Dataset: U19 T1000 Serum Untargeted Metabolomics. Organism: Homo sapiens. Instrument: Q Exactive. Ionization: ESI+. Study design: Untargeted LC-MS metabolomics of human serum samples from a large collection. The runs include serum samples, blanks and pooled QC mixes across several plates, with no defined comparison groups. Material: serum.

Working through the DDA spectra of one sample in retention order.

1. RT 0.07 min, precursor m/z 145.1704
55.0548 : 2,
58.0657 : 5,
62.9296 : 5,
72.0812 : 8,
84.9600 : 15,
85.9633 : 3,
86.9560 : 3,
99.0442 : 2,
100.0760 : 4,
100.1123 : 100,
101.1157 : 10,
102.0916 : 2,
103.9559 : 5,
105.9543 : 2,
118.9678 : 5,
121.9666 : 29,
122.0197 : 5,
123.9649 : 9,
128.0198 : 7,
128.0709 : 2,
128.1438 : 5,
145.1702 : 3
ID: Fragments: 100.1123 C6H14N+, 72.0812 C4H10N+, 58.0657 C3H8N+. Likely formula C8H20N2 ([M+H]+, ion C8H21N2+).
Ranked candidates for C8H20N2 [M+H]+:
N,N'-diethylbutane-1,4-diamine, CCNCCCCNCC (0.32)
none of these (0.68)

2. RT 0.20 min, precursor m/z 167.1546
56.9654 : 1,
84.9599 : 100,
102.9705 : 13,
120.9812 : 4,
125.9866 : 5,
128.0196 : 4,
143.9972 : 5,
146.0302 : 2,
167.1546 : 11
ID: Unknown.

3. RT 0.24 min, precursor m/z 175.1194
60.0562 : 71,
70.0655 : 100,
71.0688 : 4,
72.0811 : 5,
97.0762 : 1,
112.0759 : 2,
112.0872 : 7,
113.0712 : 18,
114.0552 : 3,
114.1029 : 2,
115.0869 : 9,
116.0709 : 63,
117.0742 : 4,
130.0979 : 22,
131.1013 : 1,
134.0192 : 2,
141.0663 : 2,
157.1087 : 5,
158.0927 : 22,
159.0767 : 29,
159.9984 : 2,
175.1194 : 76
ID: Losses: H3N (ammonia) to 158.0927. [M+H]+ of Arginine (C6H14N4O2); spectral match. N=C(N)NCCCC(N)C(=O)O

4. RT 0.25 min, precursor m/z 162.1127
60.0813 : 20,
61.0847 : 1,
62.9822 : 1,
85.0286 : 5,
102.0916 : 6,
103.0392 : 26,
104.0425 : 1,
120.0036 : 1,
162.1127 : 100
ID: Fragments: 103.0392 C4H7O3+, 60.0813 C3H10N+. The ion is C7H16NO3+.

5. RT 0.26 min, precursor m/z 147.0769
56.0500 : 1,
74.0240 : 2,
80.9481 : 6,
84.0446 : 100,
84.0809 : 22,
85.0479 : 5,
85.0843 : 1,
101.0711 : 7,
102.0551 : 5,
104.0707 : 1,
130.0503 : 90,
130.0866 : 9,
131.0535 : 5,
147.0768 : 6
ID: Main product ions: 130.0503 C5H8NO3+, 102.0551 C4H8NO2+, 101.0711 C4H9N2O+, 84.0446 C4H6NO+, 56.0500 C3H6N+. C5H10N2O3, seen as [M+H]+. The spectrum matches Glutamine, C(=N)(O)CCC(N)C(=O)O (MSI level 2).

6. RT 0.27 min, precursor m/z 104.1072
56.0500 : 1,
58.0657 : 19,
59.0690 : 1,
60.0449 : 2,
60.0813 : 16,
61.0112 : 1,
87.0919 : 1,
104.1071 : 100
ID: Fragments: 60.0813 C3H10N+, 58.0657 C3H8N+. Best structure, with high confidence: Choline, C[N+](C)(C)CCO (C5H14NO, [M]+).
Ranked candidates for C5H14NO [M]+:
Choline, C[N+](C)(C)CCO (0.91)
none of these (0.09)

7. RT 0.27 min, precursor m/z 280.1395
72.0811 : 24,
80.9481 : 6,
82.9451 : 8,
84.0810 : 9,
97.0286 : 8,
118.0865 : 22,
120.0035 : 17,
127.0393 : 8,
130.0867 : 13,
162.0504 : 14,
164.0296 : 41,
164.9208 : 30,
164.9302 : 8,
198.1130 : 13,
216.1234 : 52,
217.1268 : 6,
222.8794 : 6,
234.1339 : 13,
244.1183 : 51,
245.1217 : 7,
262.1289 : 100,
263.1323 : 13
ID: Fragment formulas: 262.1289 C11H20NO6+, 244.1183 C11H18NO5+, 216.1234 C10H18NO4+, 198.1130 C10H16NO3+, 118.0865 C5H12NO2+, 72.0811 C4H10N+. Likely formula C11H21NO7 ([M+H]+, ion C11H22NO7+).
Ranked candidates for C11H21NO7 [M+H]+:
N-(1-deoxy-fructopyranos-1-yl)-valine betaine, CC(C)C(NCC1(O)OCC(O)C(O)C1O)C(=O)O (0.16)
N-(1-Deoxy-1-fructosyl)valine, CC(C)C(NCC1(O)OC(CO)C(O)C1O)C(=O)O (0.13)
CC(C)C(NCC(=O)C(O)C(O)C(O)CO)C(=O)O (0.11)
none of these (0.60)

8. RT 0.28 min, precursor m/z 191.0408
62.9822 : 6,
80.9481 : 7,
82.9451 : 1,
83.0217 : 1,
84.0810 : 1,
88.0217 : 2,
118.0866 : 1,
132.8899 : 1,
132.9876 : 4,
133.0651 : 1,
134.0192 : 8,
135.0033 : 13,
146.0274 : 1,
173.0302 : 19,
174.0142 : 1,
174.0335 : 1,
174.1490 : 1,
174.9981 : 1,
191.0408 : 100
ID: No confident match or formula.

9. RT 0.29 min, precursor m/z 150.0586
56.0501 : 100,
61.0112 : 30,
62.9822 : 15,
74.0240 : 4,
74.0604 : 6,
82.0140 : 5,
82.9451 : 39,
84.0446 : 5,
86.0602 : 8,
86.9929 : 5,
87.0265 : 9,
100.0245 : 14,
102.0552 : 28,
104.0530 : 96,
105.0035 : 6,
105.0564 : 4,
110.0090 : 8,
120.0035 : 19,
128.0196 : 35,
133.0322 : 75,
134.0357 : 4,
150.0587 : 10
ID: Main product ions: 133.0322 C5H9O2S+, 104.0530 C4H10NS+, 102.0552 C4H8NO2+, 87.0265 C4H7S+, 61.0112 C2H5S+, 56.0501 C3H6N+. Tentative: Methionine (C5H11NO2S, [M+H]+), CSCCC(N)C(=O)O, or a close isomer.

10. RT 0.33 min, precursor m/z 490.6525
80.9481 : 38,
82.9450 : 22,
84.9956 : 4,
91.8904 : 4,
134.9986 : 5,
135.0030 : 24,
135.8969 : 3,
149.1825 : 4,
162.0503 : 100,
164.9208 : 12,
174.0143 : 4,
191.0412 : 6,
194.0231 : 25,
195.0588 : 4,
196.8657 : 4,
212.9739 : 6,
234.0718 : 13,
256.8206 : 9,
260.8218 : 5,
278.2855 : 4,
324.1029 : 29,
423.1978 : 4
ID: Not annotated.

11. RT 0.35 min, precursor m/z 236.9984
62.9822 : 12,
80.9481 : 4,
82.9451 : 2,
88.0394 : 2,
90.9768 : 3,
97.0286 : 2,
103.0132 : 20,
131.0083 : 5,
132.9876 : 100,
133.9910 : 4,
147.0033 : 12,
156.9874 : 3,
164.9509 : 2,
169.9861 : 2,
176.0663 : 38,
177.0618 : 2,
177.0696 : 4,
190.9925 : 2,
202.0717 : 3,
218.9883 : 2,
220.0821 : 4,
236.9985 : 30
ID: Not annotated.

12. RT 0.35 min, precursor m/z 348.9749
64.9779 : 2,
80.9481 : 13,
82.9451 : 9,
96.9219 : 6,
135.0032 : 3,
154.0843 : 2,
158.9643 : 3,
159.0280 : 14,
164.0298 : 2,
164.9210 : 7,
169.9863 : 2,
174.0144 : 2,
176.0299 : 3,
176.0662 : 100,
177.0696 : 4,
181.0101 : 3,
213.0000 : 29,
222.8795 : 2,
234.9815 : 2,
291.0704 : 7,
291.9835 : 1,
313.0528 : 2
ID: No confident match or formula.

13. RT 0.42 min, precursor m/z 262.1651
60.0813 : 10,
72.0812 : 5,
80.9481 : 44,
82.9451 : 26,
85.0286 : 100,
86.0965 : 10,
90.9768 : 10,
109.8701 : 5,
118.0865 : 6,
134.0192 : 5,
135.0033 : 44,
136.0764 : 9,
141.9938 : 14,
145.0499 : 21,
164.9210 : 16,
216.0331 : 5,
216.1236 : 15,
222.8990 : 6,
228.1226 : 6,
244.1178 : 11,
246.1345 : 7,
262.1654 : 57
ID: Main product ions: 216.1236 C10H18NO4+, 145.0499 C6H9O4+, 136.0764 C8H10NO+, 86.0965 C5H12N+, 85.0286 C4H5O2+, 60.0813 C3H10N+. Lipid: CAR 5:0;O (C12H23NO5, [M+H]+).

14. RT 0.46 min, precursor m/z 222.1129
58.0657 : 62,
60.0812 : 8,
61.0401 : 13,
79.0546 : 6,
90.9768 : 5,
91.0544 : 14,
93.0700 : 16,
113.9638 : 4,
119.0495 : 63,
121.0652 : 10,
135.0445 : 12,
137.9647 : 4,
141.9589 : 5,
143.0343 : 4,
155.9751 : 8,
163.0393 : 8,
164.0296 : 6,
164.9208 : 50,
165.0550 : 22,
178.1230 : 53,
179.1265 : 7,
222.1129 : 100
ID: Main product ions: 178.1230 C11H16NO+, 165.0550 C9H9O3+, 119.0495 C8H7O+, 93.0700 C7H9+, 91.0544 C7H7+, 58.0657 C3H8N+. The ion is C12H16NO3+.

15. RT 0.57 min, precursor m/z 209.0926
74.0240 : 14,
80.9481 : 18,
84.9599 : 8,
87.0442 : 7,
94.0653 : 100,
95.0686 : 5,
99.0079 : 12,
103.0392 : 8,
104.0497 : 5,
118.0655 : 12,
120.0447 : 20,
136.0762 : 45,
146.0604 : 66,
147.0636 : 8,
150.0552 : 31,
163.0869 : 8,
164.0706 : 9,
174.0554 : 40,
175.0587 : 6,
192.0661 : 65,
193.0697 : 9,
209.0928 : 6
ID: Fragments: 192.0661 C10H10NO3+, 146.0604 C9H8NO+, 136.0762 C8H10NO+, 94.0653 C6H8N+. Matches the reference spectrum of Kynurenine. Formula C10H12N2O3, ion [M+H]+, structure O=C(CC(N)C(=O)O)c1ccccc1N.

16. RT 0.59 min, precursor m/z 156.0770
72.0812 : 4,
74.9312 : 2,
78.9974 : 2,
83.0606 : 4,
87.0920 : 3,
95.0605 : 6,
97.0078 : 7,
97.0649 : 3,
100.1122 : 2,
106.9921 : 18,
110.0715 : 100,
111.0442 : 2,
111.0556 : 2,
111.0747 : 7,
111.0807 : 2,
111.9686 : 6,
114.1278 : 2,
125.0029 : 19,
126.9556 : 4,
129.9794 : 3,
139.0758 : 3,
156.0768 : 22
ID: Best structure, with high confidence: histidine, NC(Cc1c[nH]cn1)C(=O)O (C6H9N3O2, [M+H]+).
Ranked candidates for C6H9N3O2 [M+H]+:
histidine, NC(Cc1c[nH]cn1)C(=O)O (0.93)
none of these (0.07)

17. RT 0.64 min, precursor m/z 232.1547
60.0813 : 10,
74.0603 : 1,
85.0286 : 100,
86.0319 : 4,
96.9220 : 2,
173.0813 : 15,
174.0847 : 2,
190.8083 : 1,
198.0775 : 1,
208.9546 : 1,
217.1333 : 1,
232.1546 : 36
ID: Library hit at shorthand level: CAR 4:0 | C11H21NO4 | [M+H]+. The spectrum gives chain length, not branching or attachment site.

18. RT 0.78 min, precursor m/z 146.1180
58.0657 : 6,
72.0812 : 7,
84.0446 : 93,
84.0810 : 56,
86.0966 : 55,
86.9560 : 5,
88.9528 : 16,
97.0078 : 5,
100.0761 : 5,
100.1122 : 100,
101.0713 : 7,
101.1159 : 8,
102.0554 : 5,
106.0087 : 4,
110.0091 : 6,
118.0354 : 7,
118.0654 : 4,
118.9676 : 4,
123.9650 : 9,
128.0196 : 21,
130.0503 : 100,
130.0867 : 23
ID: Fragments: 100.1122 C6H14N+, 84.0446 C4H6NO+. The ion is C7H16NO2+.

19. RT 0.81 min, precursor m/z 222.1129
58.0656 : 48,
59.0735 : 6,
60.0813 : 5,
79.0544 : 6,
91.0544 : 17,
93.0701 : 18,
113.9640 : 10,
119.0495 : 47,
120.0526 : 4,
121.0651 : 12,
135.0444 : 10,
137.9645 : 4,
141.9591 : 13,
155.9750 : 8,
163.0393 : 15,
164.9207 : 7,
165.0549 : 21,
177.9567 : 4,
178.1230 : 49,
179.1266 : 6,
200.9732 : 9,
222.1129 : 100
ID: Fragment formulas: 178.1230 C11H16NO+, 165.0549 C9H9O3+, 119.0495 C8H7O+, 93.0701 C7H9+, 91.0544 C7H7+, 58.0656 C3H8N+. The ion is C12H16NO3+.

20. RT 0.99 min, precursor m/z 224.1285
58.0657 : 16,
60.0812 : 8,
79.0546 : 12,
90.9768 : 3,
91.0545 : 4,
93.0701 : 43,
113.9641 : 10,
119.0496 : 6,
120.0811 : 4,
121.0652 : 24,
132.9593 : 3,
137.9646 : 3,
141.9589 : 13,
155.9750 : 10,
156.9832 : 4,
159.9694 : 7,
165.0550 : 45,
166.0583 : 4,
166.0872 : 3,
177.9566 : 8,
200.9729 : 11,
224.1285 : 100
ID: Assigned ions: 165.0550 C9H9O3+, 93.0701 C7H9+. The ion is C12H18NO3+.

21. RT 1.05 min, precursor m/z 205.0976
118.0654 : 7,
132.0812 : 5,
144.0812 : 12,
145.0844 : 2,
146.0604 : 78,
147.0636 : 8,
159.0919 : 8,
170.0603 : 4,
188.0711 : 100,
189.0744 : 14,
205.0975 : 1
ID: Peaks explained: 188.0711 C11H10NO2+, 146.0604 C9H8NO+. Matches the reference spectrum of Tryptophan. Formula C11H12N2O2, ion [M+H]+, structure NC(Cc1c[nH]c2ccccc12)C(=O)O. The isomer O=C(O)CNCc1c[nH]c2ccccc12 fits about as well.

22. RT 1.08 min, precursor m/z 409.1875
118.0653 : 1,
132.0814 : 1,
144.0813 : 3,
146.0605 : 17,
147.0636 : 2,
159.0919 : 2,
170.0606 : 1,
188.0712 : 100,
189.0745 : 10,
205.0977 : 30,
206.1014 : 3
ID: Fragments: 205.0977 C11H13N2O2+, 188.0712 C11H10NO2+. The ion is C22H25N4O4+.
Ranked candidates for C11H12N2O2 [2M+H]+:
Tryptophan, NC(Cc1c[nH]c2ccccc12)C(=O)O (0.30)
none of these (0.70)

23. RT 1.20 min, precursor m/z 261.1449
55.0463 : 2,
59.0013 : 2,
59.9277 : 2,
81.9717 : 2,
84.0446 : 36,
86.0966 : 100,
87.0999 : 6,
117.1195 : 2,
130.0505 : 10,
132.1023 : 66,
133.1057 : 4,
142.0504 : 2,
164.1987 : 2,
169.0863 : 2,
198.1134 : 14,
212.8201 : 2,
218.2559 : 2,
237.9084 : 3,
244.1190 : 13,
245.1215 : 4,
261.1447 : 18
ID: Assigned ions: 132.1023 C6H14NO2+, 86.0966 C5H12N+. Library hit: gamma-Glutamylleucine; C11H20N2O5; [M+H]+; CC(C)CC(NC(=O)CCC(N)C(=O)O)C(=O)O. Isomers are not excluded.

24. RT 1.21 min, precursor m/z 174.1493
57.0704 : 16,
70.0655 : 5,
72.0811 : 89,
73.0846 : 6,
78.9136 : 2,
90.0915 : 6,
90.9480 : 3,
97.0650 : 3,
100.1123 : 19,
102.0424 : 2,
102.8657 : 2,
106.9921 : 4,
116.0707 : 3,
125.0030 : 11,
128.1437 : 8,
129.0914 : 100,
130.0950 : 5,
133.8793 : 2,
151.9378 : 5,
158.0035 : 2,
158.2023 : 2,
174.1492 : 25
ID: Fragment formulas: 129.0914 C7H13O2+, 128.1437 C8H18N+, 100.1123 C6H14N+, 90.0915 C4H12NO+, 72.0811 C4H10N+, 57.0704 C4H9+. Likely formula C9H19NO2 ([M+H]+, ion C9H20NO2+).
Ranked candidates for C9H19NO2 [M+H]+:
2-(dimethylamino)ethyl 3-methylbutanoate, CC(C)CC(=O)OCCN(C)C (0.09)
2-(dimethylamino)ethyl 2-methylbutanoate, CCC(C)C(=O)OCCN(C)C (0.05)
2-(ethylamino)ethyl 3-methylbutanoate, CCNCCOC(=O)CC(C)C (0.04)
1-(dimethylamino)ethyl pentanoate, CCCCC(=O)OC(C)N(C)C (0.04)
none of these (0.78)

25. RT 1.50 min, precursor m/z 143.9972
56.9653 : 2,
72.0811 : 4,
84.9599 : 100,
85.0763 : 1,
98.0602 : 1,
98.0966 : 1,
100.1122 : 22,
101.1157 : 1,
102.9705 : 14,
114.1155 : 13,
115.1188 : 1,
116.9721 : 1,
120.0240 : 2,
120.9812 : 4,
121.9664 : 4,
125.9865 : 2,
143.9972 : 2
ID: Unknown.
